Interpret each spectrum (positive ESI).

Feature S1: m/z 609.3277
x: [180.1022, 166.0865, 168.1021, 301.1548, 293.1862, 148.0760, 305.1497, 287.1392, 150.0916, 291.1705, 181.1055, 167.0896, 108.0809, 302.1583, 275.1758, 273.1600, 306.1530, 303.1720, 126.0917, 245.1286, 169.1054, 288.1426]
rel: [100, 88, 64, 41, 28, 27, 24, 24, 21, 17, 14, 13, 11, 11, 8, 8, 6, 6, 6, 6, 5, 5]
assignment: ["C10H14NO2+", "C9H12NO2+", "C9H14NO2+", "C17H21N2O3+", "C16H25N2O3+", "C9H10NO+", "C16H21N2O4+", "C16H19N2O3+", "C9H12NO+", "C16H23N2O3+", null, null, "C7H10N+", null, "C16H23N2O2+", "C16H21N2O2+", null, null, "C7H12NO+", "C14H17N2O2+", null, null]
Call: Ion C33H45N4O7+, likely [M+H]+ of C33H44N4O7; structure open. Likely class: Tetrapyrroles and derivatives. Eluted at 4.0 min.

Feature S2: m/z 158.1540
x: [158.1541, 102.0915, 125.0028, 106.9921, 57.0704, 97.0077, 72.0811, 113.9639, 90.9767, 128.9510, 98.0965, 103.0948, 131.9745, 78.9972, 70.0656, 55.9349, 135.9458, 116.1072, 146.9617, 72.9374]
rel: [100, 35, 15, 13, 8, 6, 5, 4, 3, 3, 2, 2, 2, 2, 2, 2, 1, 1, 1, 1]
assignment: ["precursor", "C5H12NO+ (C4H8 lost)", null, null, "C4H9+", null, "C4H10N+ (C5H10O lost)", null, null, null, "C6H12N+ (C3H8O lost)", null, null, null, "C4H8N+ (C5H12O lost)", null, null, null, null, null]
Call: Ion formula C9H20NO+; adduct and structure open. Eluted at 4.1 min.

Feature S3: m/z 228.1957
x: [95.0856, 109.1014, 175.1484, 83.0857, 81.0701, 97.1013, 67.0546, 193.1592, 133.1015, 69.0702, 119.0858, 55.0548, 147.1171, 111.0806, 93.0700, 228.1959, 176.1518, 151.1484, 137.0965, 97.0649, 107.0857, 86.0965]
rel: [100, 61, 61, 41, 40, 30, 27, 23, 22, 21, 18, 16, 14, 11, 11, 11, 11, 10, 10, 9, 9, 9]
assignment: ["C7H11+", "C8H13+", "C13H19+ (2 H2O + NH3 lost)", "C6H11+", "C6H9+", "C7H13+", "C5H7+", "C13H21O+ (H2O + NH3 lost)", "C10H13+ (C3H13NO2 lost)", "C5H9+", "C9H11+", "C4H7+", "C11H15+ (C2H11NO2 lost)", "C7H11O+", "C7H9+", "precursor", null, "C11H19+ (C2H7NO2 lost)", null, "C6H9O+", "C8H11+", "C5H12N+"]
Call: Ion formula C13H26NO2+; adduct and structure open. Likely class: Fatty Acyls. Eluted at 4.0 min.

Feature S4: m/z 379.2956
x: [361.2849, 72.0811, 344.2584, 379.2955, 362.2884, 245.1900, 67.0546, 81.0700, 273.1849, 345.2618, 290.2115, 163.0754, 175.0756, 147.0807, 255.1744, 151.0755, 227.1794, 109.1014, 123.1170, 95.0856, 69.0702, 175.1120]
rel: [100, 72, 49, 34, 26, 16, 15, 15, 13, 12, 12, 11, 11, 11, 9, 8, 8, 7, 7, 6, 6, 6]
assignment: ["C22H37N2O2+ (H2O lost)", "C4H10N+", "C22H34NO2+ (H2O + NH3 lost)", "precursor", null, "C17H25O+", "C5H7+", "C6H9+", null, null, "C18H28NO2+ (C4H11NO lost)", "C10H11O2+", "C11H11O2+", "C10H11O+", null, "C9H11O2+", null, "C8H13+", "C9H15+", "C7H11+", "C5H9+", "C12H15O+"]
Call: Ion C22H39N2O3+, likely [M+H]+ of C22H38N2O3; structure open. Eluted at 3.9 min.

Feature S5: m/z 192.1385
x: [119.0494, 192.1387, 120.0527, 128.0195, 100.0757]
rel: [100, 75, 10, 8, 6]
assignment: ["C8H7O+ (C4H11N lost)", "precursor", null, null, "C5H10NO+ (C7H8 lost)"]
Call: Ion formula C12H18NO+; adduct and structure open. Likely class: Benzene and substituted derivatives. Eluted at 4.0 min.

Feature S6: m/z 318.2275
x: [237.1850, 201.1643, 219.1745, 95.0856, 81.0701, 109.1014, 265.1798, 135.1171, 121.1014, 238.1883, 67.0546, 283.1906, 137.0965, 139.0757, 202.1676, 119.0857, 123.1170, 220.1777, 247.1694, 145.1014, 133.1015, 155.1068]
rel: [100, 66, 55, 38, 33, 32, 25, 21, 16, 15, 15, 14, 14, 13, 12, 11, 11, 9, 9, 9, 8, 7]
assignment: ["C15H25O2+ (CH7NO3 lost)", "C15H21+", "C15H23O+ (CH9NO4 lost)", "C7H11+", "C6H9+", "C8H13+", "C16H25O3+ (2 H2O + NH3 lost)", "C10H15+", "C9H13+", null, "C5H7+", "C16H27O4+ (H2O + NH3 lost)", "C9H13O+", "C8H11O2+", null, "C9H11+", "C9H15+", null, "C16H23O2+ (H9NO3 lost)", "C11H13+", "C10H13+", "C9H15O2+"]
Call: Ion C16H32NO5+, likely [M+NH4]+ of C16H28O5; structure open. Eluted at 4.0 min.

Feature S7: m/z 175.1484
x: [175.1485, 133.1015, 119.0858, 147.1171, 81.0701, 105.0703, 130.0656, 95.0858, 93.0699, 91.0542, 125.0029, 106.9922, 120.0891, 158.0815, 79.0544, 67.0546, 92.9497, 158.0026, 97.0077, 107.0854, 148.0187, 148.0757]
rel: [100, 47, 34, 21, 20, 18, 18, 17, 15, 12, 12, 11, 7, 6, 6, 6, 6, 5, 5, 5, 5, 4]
assignment: ["precursor", "C10H13+ (C3H6 lost)", "C9H11+ (C4H8 lost)", "C11H15+ (C2H4 lost)", "C6H9+ (C7H10 lost)", "C8H9+ (C5H10 lost)", null, "C7H11+ (C6H8 lost)", "C7H9+ (C6H10 lost)", "C7H7+ (C6H12 lost)", null, null, null, null, "C6H7+ (C7H12 lost)", "C5H7+", null, null, null, "C8H11+ (C5H8 lost)", null, null]
Call: Ion formula C13H19+; adduct and structure open. Possibly formed in the source. Eluted at 4.1 min.

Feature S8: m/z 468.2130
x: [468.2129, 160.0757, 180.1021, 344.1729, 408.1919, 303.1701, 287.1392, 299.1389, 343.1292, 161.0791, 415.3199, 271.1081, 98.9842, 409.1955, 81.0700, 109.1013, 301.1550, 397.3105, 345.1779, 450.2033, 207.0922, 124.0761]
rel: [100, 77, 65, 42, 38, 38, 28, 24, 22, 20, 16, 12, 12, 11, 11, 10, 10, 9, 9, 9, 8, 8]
assignment: ["precursor", "C10H10NO+", "C10H14NO2+", "C19H24N2O4+•", "C23H26N3O4+ (C2H4O2 lost)", "C17H23N2O3+", "C16H19N2O3+", "C17H19N2O3+", "C18H19N2O5+", null, null, "C15H15N2O3+", null, null, "C6H9+", "C8H13+", "C17H21N2O3+", null, null, "C25H28N3O5+ (H2O lost)", "C14H11N2+", "C7H10NO+"]
Call: Ion C25H30N3O6+, likely [M+H]+ of C25H29N3O6; structure open. Likely class: Tetrapyrroles and derivatives. Eluted at 3.9 min.

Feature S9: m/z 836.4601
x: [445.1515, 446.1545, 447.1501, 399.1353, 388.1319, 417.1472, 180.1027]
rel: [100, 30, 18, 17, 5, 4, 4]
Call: No confident match or formula. Eluted at 3.9 min.

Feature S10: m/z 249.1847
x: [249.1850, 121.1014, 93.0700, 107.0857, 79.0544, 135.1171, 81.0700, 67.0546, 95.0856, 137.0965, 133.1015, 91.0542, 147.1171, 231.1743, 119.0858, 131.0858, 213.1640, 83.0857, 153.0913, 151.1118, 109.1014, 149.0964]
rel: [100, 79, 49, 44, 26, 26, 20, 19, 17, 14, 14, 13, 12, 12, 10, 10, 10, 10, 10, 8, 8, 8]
assignment: ["precursor", "C9H13+", "C7H9+", "C8H11+", "C6H7+", "C10H15+", "C6H9+", "C5H7+", "C7H11+", "C9H13O+", "C10H13+", "C7H7+", "C11H15+", "C16H23O+ (H2O lost)", "C9H11+", "C10H11+", "C16H21+ (2 H2O lost)", "C6H11+", "C9H13O2+ (C7H12 lost)", "C10H15O+ (C6H10O lost)", "C8H13+", "C10H13O+"]
Call: Ion formula C16H25O2+; adduct and structure open. Eluted at 3.9 min.

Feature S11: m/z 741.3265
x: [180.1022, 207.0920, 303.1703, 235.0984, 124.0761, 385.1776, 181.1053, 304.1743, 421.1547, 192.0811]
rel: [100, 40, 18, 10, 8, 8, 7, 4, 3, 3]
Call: Unassigned. Eluted at 4.1 min.

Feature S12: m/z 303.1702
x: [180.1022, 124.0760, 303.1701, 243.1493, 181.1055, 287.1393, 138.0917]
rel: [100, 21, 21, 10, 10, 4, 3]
assignment: ["C10H14NO2+", "C7H10NO+", "precursor", "C15H19N2O+ (C2H4O2 lost)", null, null, null]
Call: Ion formula C17H23N2O3+; adduct and structure open. Likely class: Tetrapyrroles and derivatives. Eluted at 4.1 min.

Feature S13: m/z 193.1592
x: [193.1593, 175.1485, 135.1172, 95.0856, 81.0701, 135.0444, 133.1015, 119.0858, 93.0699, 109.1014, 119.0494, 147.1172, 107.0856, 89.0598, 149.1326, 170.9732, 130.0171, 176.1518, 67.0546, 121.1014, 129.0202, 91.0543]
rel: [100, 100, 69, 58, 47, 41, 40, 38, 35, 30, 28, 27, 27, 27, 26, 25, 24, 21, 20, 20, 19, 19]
assignment: ["precursor", "C13H19+ (H2O lost)", "C10H15+ (C3H6O lost)", "C7H11+ (C6H10O lost)", "C6H9+", null, "C10H13+ (C3H8O lost)", "C9H11+ (C4H10O lost)", "C7H9+", "C8H13+ (C5H8O lost)", null, "C11H15+ (C2H6O lost)", "C8H11+ (C5H10O lost)", null, "C11H17+ (C2H4O lost)", null, null, null, "C5H7+", "C9H13+ (C4H8O lost)", null, "C7H7+"]
Call: Ion formula C13H21O+; adduct and structure open. Eluted at 4.1 min.

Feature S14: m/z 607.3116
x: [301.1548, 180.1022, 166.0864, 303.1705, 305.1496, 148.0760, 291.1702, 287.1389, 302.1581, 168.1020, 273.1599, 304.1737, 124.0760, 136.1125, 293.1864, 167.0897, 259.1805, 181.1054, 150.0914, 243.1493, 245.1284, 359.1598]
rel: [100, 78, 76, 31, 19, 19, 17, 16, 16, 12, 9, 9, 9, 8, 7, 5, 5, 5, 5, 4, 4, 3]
assignment: ["C17H21N2O3+", "C10H14NO2+", "C9H12NO2+", "C17H23N2O3+", "C16H21N2O4+", "C9H10NO+", "C16H23N2O3+", "C16H19N2O3+", null, "C9H14NO2+", "C16H21N2O2+", null, "C7H10NO+", "C9H14N+", "C16H25N2O3+", null, "C16H23N2O+", null, "C9H12NO+", null, null, null]
Call: Ion C33H43N4O7+, likely [M+H]+ of C33H42N4O7; structure open. Eluted at 4.0 min.

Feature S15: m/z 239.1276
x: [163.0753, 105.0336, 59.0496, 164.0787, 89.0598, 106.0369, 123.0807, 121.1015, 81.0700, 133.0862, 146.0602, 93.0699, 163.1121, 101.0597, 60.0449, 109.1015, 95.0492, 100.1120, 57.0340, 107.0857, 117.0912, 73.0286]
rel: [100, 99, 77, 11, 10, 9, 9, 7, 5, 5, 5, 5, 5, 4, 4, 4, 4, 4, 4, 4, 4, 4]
assignment: ["C10H11O2+ (C3H8O2 lost)", "C7H5O+", "C3H7O+", null, "C4H9O2+", null, "C8H11O+", "C9H13+", "C6H9+", "C6H13O3+", null, "C7H9+", "C11H15O+ (C2H4O3 lost)", "C5H9O2+", null, "C8H13+", "C6H7O+", null, null, null, null, null]
Call: Ion C13H19O4+, likely [M+H]+ of C13H18O4; structure open. Eluted at 3.9 min.
Possible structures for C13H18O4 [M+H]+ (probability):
  2-[2-(2-methoxyethoxy)ethoxy]-1-phenylethanone, COCCOCCOCC(=O)c1ccccc1: 0.14
  1-(2-hydroxypropoxy)propan-2-yl benzoate, CC(O)COCC(C)OC(=O)c1ccccc1: 0.09
  none of these: 0.77

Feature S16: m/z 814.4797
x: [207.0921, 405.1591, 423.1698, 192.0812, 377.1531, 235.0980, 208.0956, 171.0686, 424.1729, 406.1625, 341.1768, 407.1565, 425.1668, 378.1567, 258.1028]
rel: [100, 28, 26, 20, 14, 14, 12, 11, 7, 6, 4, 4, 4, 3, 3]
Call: Not annotated. Eluted at 4.0 min.

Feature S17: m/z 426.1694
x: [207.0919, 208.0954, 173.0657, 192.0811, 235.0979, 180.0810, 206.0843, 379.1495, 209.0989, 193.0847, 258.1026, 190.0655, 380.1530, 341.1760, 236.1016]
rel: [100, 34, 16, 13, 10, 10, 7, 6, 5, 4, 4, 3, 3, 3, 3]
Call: No annotation. Eluted at 3.9 min.

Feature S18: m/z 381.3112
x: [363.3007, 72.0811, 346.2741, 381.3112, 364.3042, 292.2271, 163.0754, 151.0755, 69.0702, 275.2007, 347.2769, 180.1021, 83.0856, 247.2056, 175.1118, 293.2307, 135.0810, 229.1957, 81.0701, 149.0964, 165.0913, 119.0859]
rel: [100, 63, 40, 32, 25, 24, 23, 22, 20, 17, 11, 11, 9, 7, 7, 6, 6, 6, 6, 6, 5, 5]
assignment: ["C22H39N2O2+ (H2O lost)", "C4H10N+", "C22H36NO2+ (H2O + NH3 lost)", "precursor", null, "C18H30NO2+ (C4H11NO lost)", "C10H11O2+", "C9H11O2+", "C5H9+", null, null, "C10H14NO2+", "C6H11+", "C17H27O+", "C12H15O+", null, "C9H11O+", null, "C6H9+", "C10H13O+", "C10H13O2+", "C9H11+"]
Call: Ion C22H41N2O3+, likely [M+H]+ of C22H40N2O3; structure open. Eluted at 4.1 min.

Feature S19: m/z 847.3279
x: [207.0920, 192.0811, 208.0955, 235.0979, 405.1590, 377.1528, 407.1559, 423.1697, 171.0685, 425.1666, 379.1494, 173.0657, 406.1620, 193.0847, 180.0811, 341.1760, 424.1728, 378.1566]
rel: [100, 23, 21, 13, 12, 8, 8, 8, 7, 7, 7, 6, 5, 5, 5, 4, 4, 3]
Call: Unknown. Eluted at 3.9 min.

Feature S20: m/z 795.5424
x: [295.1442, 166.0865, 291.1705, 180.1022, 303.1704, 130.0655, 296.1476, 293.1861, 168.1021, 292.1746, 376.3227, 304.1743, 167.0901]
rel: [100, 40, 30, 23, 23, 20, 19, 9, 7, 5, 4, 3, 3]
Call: Unknown. Eluted at 4.2 min.
